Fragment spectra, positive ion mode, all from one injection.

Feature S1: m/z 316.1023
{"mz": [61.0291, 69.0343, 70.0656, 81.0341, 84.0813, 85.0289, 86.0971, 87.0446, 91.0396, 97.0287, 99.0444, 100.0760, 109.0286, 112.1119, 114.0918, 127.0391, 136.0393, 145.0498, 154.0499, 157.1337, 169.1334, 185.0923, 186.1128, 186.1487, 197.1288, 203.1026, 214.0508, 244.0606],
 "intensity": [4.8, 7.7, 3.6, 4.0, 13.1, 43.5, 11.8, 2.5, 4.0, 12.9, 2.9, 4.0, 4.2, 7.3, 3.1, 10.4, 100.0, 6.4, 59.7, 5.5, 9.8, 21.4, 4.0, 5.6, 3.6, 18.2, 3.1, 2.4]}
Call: Likely formula C13H17NO8 ([M+H]+, ion C13H18NO8+). Confidence 0.93. Retention time: 4.8 min.
Peaks:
- 61.0291 C2H5O2+
- 69.0343 C4H5O+
- 84.0813 C5H10N+
- 85.0289 C4H5O2+
- 86.0971 C5H12N+
- 91.0396 C3H7O3+
- 97.0287 C5H5O2+
- 109.0286 C6H5O2+
- 112.1119 C7H14N+
- 127.0391 C6H7O3+
- 136.0393 C7H6NO2+
- 145.0498 C6H9O4+
- 154.0499 C7H8NO3+
- 186.1128 C9H16NO3+

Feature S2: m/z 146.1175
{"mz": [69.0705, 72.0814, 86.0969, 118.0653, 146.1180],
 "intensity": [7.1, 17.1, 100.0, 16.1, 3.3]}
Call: The ion is C7H16NO2+. Class: Carboxylic acids and derivatives. Confidence 1.00. Retention time: 4.9 min.
Peaks:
- 69.0705 C5H9+ loss of C2H7NO2
- 72.0814 C4H10N+ loss of C3H6O2
- 86.0969 C5H12N+ loss of C2H4O2
- 146.1180 precursor

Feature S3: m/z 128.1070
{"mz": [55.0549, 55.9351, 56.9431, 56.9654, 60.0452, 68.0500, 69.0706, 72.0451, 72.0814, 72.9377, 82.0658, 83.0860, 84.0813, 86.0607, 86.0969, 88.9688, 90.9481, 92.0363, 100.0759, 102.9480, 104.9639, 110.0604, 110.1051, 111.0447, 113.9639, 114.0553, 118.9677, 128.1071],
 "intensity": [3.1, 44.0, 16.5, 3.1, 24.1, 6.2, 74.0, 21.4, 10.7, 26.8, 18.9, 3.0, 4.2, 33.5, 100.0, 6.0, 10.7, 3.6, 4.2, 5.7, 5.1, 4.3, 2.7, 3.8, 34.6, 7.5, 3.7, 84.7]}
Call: The ion is C7H14NO+. May be an in-source fragment. Confidence 1.00. Retention time: 4.7 min.
Peaks:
- 60.0452 C2H6NO+ loss of C5H8
- 68.0500 C4H6N+ loss of C3H8O
- 69.0706 C5H9+ loss of C2H5NO
- 72.0451 C3H6NO+ loss of C4H8
- 72.0814 C4H10N+ loss of C3H4O
- 82.0658 C5H8N+ loss of C2H6O
- 84.0813 C5H10N+ loss of C2H4O
- 86.0607 C4H8NO+ loss of C3H6
- 86.0969 C5H12N+ loss of C2H2O
- 100.0759 C5H10NO+ loss of C2H4
- 128.1071 precursor

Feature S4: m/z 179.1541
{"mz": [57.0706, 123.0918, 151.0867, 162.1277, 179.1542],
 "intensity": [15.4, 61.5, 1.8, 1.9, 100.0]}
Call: The ion is C11H19N2+. Confidence 1.00. Retention time: 4.7 min.
Peaks:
- 57.0706 C4H9+
- 123.0918 C7H11N2+ loss of C4H8
- 179.1542 precursor

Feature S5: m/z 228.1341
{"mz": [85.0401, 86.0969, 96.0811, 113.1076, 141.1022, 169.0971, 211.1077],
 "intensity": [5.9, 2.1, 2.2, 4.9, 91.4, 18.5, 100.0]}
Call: Likely formula C10H17N3O3 ([M+H]+, ion C10H18N3O3+). Class: Carboxylic acids and derivatives. Confidence 0.90. Retention time: 4.8 min.
Possible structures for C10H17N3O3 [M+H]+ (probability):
- 0.22 Cordycedipeptide A, CCC(C)C1NC(=O)C(CC(N)=O)NC1=O
- 0.20 CC(C)CC1NC(=O)C(CC(N)=O)NC1=O
- 0.58 not listed
Peaks:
- 85.0401 C3H5N2O+
- 113.1076 C6H13N2+
- 141.1022 C7H13N2O+ loss of C3H5NO2
- 169.0971 C8H13N2O2+ loss of C2H5NO
- 211.1077 C10H15N2O3+ loss of NH3

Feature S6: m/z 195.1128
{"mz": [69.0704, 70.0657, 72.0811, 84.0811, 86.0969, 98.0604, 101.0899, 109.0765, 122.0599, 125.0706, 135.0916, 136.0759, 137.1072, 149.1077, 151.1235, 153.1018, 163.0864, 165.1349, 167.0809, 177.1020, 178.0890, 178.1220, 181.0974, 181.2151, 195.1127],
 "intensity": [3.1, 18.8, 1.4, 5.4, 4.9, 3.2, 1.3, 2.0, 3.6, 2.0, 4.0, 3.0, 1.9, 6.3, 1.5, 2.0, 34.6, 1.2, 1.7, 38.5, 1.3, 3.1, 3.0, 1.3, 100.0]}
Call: The ion is C10H15N2O2+. Confidence 0.96. Retention time: 4.7 min.
Possible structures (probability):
- 0.29 O=C1C2CCCN2C(=O)C2CCCN12 as [M+H]+
- 0.06 Laccarin, CC(O)=C1C(O)=NC2C1=NCCC2C as [M+H]+
- 0.04 C#CCCC(=O)NC1CCCNC1=O as [M+H]+ (in silico)
- 0.04 Pro-Pro, O=C(O)C1CCCN1C(=O)C1CCCN1 as [M+H-H2O]+
- 0.03 C=CCC1NC(=O)C2CCCN2C1=O as [M+H]+
- 0.54 not listed
Peaks:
- 69.0704 C5H9+
- 70.0657 C4H8N+
- 84.0811 C5H10N+
- 86.0969 C5H12N+
- 98.0604 C5H8NO+ loss of C5H7NO
- 109.0765 C6H9N2+ loss of C4H6O2
- 122.0599 C7H8NO+ loss of C3H7NO
- 125.0706 C6H9N2O+ loss of C4H6O
- 135.0916 C8H11N2+ loss of C2H4O2
- 136.0759 C8H10NO+ loss of C2H5NO
- 137.1072 C8H13N2+ loss of C2H2O2
- 149.1077 C9H13N2+ loss of CH2O2
- 153.1018 C8H13N2O+ loss of C2H2O
- 163.0864 C9H11N2O+ loss of CH4O
- 177.1020 C10H13N2O+ loss of H2O
- 181.0974 C9H13N2O2+ loss of CH2
- 195.1127 precursor

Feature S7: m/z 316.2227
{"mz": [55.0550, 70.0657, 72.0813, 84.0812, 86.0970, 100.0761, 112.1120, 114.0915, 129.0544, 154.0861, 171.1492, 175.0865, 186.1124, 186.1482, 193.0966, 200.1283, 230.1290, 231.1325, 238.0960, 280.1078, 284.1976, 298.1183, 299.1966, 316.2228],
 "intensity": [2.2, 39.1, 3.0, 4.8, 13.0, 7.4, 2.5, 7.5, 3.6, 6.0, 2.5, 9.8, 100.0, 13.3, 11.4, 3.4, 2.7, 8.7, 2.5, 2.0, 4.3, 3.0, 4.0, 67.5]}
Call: Likely formula C15H29N3O4 ([M+H]+, ion C15H30N3O4+). Confidence 0.72. Retention time: 4.7 min.
Peaks:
- 70.0657 C4H8N+
- 84.0812 C5H10N+
- 86.0970 C5H12N+
- 100.0761 C5H10NO+
- 114.0915 C6H12NO+
- 154.0861 C8H12NO2+
- 186.1124 C9H16NO3+
- 284.1976 C14H26N3O3+ loss of CH4O
- 299.1966 C15H27N2O4+ loss of NH3
- 316.2228 precursor

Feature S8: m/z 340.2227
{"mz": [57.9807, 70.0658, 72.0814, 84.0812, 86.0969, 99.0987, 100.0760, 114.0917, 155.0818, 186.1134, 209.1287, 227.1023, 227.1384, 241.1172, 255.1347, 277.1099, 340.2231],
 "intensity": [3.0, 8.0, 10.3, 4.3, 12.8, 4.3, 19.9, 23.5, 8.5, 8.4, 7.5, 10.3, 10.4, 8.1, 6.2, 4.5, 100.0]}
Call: Likely formula C17H29N3O4 ([M+H]+, ion C17H30N3O4+). Confidence 0.80. Retention time: 4.7 min.
Peaks:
- 70.0658 C4H8N+
- 72.0814 C4H10N+
- 84.0812 C5H10N+
- 86.0969 C5H12N+
- 100.0760 C5H10NO+
- 114.0917 C6H12NO+
- 155.0818 C7H11N2O2+
- 186.1134 C9H16NO3+
- 209.1287 C11H17N2O2+
- 227.1023 C10H15N2O4+
- 255.1347 C12H19N2O4+ loss of C5H11N
- 340.2231 precursor

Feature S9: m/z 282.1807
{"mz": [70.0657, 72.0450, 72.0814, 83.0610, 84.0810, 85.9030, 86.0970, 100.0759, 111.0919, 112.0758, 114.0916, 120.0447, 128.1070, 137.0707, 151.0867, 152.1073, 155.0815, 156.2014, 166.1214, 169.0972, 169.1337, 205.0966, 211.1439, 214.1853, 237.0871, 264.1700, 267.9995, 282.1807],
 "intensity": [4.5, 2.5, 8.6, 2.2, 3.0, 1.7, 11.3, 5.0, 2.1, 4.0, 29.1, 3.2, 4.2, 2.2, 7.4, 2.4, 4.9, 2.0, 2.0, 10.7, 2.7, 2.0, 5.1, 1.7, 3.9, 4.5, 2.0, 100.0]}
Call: Likely formula C14H23N3O3 ([M+H]+, ion C14H24N3O3+). Confidence 0.83. Retention time: 4.8 min.
Peaks:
- 70.0657 C4H8N+
- 72.0450 C3H6NO+
- 72.0814 C4H10N+
- 83.0610 C4H7N2+
- 84.0810 C5H10N+
- 86.0970 C5H12N+
- 100.0759 C5H10NO+
- 111.0919 C6H11N2+
- 112.0758 C6H10NO+
- 114.0916 C6H12NO+
- 120.0447 C7H6NO+
- 128.1070 C7H14NO+
- 137.0707 C7H9N2O+
- 151.0867 C8H11N2O+
- 152.1073 C9H14NO+
- 155.0815 C7H11N2O2+
- 169.0972 C8H13N2O2+
- 169.1337 C9H17N2O+
- 211.1439 C11H19N2O2+ loss of C3H5NO
- 282.1807 precursor

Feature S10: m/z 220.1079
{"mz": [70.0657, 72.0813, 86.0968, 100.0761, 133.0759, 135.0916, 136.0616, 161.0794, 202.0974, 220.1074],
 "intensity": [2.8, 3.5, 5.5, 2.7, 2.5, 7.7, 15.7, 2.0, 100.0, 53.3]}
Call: The ion is C11H14N3O2+. Confidence 0.99. Retention time: 4.7 min.
Peaks:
- 135.0916 C8H11N2+ loss of C3H3NO2
- 202.0974 C11H12N3O+ loss of H2O
- 220.1074 precursor

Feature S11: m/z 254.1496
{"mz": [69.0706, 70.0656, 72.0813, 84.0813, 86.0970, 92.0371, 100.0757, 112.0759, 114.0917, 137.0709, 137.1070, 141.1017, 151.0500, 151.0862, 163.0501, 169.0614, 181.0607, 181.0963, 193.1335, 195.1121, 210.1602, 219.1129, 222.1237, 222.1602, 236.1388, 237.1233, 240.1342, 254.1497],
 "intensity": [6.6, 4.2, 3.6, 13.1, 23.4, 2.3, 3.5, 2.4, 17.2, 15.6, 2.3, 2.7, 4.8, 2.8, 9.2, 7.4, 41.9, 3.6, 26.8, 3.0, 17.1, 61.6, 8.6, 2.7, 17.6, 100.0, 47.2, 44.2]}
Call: The ion is C12H20N3O3+. Confidence 0.99. Retention time: 4.8 min.
Peaks:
- 69.0706 C5H9+
- 70.0656 C4H8N+
- 84.0813 C5H10N+
- 86.0970 C5H12N+
- 114.0917 C6H12NO+
- 137.0709 C7H9N2O+
- 151.0500 C7H7N2O2+
- 169.0614 C7H9N2O3+ loss of C5H11N
- 181.0607 C8H9N2O3+ loss of C4H11N
- 193.1335 C11H17N2O+ loss of CH3NO2
- 210.1602 C11H20N3O+ loss of CO2
- 219.1129 C12H15N2O2+ loss of H2O + NH3
- 222.1237 C11H16N3O2+ loss of CH4O
- 237.1233 C12H17N2O3+ loss of NH3
- 240.1342 C11H18N3O3+ loss of CH2
- 254.1497 precursor

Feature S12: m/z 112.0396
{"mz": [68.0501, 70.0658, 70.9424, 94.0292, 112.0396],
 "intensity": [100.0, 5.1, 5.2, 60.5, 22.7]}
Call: Likely formula C5H5NO2 ([M+H]+, ion C5H6NO2+). Confidence 0.96. Retention time: 4.7 min.
Possible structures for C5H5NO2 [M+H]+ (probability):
- 0.07 OC(O)=C1C=CN=C1 (in silico)
- 0.05 Pyrrole-2-carboxylic acid, O=C(O)c1ccc[nH]1
- 0.03 6-methylidene-3H-1,3-oxazin-2-one, C=C1C=CNC(=O)O1
- 0.03 2H-oxazepin-7-one, O=C1C=CC=CNO1
- 0.82 not listed
Peaks:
- 68.0501 C4H6N+ loss of CO2
- 94.0292 C5H4NO+ loss of H2O
- 112.0396 precursor

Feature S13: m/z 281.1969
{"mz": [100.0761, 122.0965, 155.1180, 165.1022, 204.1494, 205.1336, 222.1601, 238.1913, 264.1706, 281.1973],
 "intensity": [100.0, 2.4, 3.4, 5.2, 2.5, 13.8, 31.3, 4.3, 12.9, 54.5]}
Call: Formula C14H24N4O2 ([M+H]+), rings plus double bonds: 5. No structure assigned. Retention time: 4.9 min.
Peaks:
- 100.0761 C5H10NO+
- 165.1022 C9H13N2O+
- 205.1336 C12H17N2O+ loss of C2H8N2O
- 222.1601 C12H20N3O+ loss of C2H5NO
- 238.1913 C13H24N3O+ loss of HNCO
- 264.1706 C14H22N3O2+ loss of NH3
- 281.1973 precursor

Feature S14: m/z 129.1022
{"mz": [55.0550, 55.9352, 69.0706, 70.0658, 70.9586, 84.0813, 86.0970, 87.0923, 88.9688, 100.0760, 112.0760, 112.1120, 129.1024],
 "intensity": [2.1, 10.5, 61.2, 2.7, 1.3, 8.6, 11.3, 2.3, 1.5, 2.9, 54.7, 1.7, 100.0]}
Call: The ion is C6H13N2O+. Confidence 1.00. Retention time: 4.8 min.
Peaks:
- 69.0706 C5H9+ loss of CH4N2O
- 70.0658 C4H8N+ loss of C2H5NO
- 84.0813 C5H10N+ loss of CH3NO
- 86.0970 C5H12N+ loss of HNCO
- 100.0760 C5H10NO+ loss of CH3N
- 112.0760 C6H10NO+ loss of NH3
- 129.1024 precursor

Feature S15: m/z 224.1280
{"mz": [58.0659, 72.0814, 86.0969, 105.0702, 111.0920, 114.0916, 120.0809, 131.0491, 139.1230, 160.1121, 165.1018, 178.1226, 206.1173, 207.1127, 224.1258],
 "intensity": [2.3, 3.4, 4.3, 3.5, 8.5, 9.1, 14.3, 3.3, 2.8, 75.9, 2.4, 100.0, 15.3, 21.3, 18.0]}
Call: The ion is C12H18NO3+. Class: Carboxylic acids and derivatives. Confidence 1.00. Retention time: 4.7 min.
Peaks:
- 86.0969 C5H12N+
- 114.0916 C6H12NO+
- 120.0809 C8H10N+
- 160.1121 C11H14N+ loss of CH2O2 + H2O
- 178.1226 C11H16NO+ loss of CH2O2
- 206.1173 C12H16NO2+ loss of H2O

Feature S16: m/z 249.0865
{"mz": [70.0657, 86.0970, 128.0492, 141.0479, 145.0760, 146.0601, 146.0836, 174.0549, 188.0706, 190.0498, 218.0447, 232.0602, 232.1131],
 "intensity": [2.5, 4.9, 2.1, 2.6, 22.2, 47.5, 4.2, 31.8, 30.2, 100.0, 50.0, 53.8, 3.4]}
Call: The ion is C12H13N2O4+. Confidence 0.99. Retention time: 4.8 min.
Peaks:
- 145.0760 C9H9N2+
- 146.0601 C9H8NO+
- 174.0549 C10H8NO2+ loss of C2H5NO2
- 188.0706 C11H10NO2+ loss of CH3NO2
- 190.0498 C10H8NO3+ loss of C2H5NO
- 218.0447 C11H8NO4+ loss of CH5N
- 232.0602 C12H10NO4+ loss of NH3

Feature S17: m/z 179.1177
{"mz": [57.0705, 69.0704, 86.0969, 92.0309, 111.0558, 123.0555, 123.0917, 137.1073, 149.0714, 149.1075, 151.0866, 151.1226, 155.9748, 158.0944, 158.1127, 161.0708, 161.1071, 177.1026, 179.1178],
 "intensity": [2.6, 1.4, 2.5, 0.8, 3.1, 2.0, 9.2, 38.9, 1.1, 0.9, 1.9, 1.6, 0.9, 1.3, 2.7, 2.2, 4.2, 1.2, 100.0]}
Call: The ion is C10H15N2O+. Confidence 0.97. Retention time: 4.8 min.
Peaks:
- 57.0705 C4H9+
- 86.0969 C5H12N+ loss of C5H3NO
- 111.0558 C5H7N2O+ loss of C5H8
- 123.0555 C6H7N2O+ loss of C4H8
- 123.0917 C7H11N2+ loss of C3H4O
- 137.1073 C8H13N2+ loss of C2H2O
- 151.0866 C8H11N2O+ loss of C2H4
- 161.1071 C10H13N2+ loss of H2O
- 179.1178 precursor

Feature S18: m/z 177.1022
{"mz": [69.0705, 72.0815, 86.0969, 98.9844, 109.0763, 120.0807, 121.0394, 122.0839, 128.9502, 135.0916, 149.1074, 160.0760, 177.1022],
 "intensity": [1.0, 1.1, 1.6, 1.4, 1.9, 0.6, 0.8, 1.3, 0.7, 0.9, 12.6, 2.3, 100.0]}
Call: The ion is C10H13N2O+. Confidence 0.98. Retention time: 4.9 min.
Possible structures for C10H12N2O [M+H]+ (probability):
- 0.06 C=C(C)C(=O)Nc1ccncc1C (in silico)
- 0.06 1-(4-aminophenyl)pyrrolidin-2-one, Nc1ccc(N2CCCC2=O)cc1
- 0.05 3-methyl-N-pyridin-3-ylbut-2-enamide, CC(C)=CC(=O)Nc1cccnc1
- 0.04 3-methyl-N-pyridin-4-ylbut-2-enamide, CC(C)=CC(=O)Nc1ccncc1
- 0.79 not listed
Peaks:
- 69.0705 C5H9+
- 72.0815 C4H10N+
- 109.0763 C6H9N2+ loss of C4H4O
- 120.0807 C8H10N+ loss of C2H3NO
- 121.0394 C6H5N2O+ loss of C4H8
- 122.0839 C7H10N2+•
- 135.0916 C8H11N2+ loss of C2H2O
- 149.1074 C9H13N2+ loss of CO
- 160.0760 C10H10NO+ loss of NH3
- 177.1022 precursor

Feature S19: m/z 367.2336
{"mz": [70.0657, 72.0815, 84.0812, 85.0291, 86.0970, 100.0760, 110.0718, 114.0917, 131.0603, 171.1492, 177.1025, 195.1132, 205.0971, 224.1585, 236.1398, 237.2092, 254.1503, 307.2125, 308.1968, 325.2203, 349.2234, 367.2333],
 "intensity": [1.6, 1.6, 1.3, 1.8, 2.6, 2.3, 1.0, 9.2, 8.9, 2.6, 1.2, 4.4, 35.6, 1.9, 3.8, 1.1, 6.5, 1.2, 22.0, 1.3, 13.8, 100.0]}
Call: Tentative composition C18H31N4O4+. Confidence 0.89. Retention time: 4.8 min.
Peaks:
- 70.0657 C4H8N+
- 72.0815 C4H10N+
- 85.0291 C4H5O2+
- 86.0970 C5H12N+
- 100.0760 C5H10NO+
- 114.0917 C6H12NO+
- 131.0603 C8H7N2+
- 171.1492 C9H19N2O+
- 195.1132 C10H15N2O2+
- 205.0971 C11H13N2O2+
- 236.1398 C12H18N3O2+
- 254.1503 C12H20N3O3+
- 308.1968 C16H26N3O3+ loss of C2H5NO
- 349.2234 C18H29N4O3+ loss of H2O
- 367.2333 precursor

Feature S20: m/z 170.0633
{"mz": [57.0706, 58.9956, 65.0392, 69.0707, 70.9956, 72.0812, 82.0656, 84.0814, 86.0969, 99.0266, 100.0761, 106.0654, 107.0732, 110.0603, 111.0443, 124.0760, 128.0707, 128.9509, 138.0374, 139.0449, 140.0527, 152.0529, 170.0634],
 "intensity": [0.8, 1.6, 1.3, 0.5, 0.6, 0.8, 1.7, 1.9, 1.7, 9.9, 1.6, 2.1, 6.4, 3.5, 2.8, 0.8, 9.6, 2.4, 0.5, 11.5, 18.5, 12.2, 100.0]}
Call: The ion is C8H12NOS+. Confidence 1.00. Retention time: 4.7 min.
Peaks:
- 57.0706 C4H9+
- 58.9956 C2H3S+
- 65.0392 C5H5+
- 72.0812 C4H10N+ loss of C4H2OS
- 82.0656 C5H8N+ loss of C3H4OS
- 84.0814 C5H10N+ loss of C3H2OS
- 99.0266 C5H7S+ loss of C3H5NO
- 100.0761 C5H10NO+ loss of C3H2S
- 106.0654 C7H8N+ loss of CH4OS
- 107.0732 C7H9N+•
- 110.0603 C6H8NO+ loss of C2H4S
- 124.0760 C7H10NO+ loss of CH2S
- 139.0449 C7H9NS+•
- 140.0527 C7H10NS+ loss of CH2O
- 152.0529 C8H10NS+ loss of H2O
- 170.0634 precursor

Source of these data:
Organism: Caenorhabditis elegans
Mass spectrometer: Q Exactive HF
This injection: material: spent medium (exo-metabolome); method: MS2 acquisition: top5; genotype: wild type (N2)
Title: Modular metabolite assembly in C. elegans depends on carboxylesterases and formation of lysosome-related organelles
